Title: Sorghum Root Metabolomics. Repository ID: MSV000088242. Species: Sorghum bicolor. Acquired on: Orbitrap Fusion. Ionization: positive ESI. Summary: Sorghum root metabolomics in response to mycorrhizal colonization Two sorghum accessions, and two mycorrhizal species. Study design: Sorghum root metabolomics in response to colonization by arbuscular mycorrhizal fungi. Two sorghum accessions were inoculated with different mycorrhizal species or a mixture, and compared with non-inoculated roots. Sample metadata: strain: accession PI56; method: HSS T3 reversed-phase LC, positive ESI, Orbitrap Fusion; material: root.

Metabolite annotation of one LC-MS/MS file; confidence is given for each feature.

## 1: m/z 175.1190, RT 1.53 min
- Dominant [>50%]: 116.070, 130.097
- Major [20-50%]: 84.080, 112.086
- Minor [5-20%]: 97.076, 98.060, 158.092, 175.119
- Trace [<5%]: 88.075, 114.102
[M+H]+ of C6H14N4O2: Arginine, NC(N)=NCCCC(N)C(=O)O. Likely class: Carboxylic acids and derivatives. (p = 0.91).
Peak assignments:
- 84.080 = C5H10N+
- 88.075 = C4H10NO+
- 97.076 = C5H9N2+
- 98.060 = C5H8NO+
- 112.086 = C5H10N3+
- 114.102 = C5H12N3+
- 116.070 = C5H10NO2+ (piece *CCCC(N)C(=O)O)
- 130.097 = C5H12N3O+
- 158.092 = C6H12N3O2+
- 175.119 = precursor
Ranked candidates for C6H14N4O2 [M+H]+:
- Arginine, NC(N)=NCCCC(N)C(=O)O, p=0.91
- not listed, p=0.09

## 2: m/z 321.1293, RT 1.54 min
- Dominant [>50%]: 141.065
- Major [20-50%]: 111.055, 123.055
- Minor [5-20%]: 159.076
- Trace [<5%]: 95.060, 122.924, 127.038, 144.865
Likely formula C12H20N2O8 ([M+H]+, ion C12H21N2O8+). (p = 0.97).
Peak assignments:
- 111.055 = C5H7N2O+
- 123.055 = C6H7N2O+
- 141.065 = C6H9N2O2+
- 159.076 = C6H11N2O3+

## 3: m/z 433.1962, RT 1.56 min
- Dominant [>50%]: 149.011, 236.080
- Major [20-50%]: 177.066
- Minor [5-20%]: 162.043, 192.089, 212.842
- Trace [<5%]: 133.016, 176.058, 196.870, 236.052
No confident match or formula.

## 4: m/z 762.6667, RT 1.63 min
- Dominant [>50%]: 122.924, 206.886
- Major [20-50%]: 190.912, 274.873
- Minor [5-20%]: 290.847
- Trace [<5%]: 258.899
Unknown.

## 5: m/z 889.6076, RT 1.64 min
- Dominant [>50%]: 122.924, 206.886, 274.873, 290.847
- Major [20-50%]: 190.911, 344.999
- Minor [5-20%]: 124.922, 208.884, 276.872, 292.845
Not annotated.
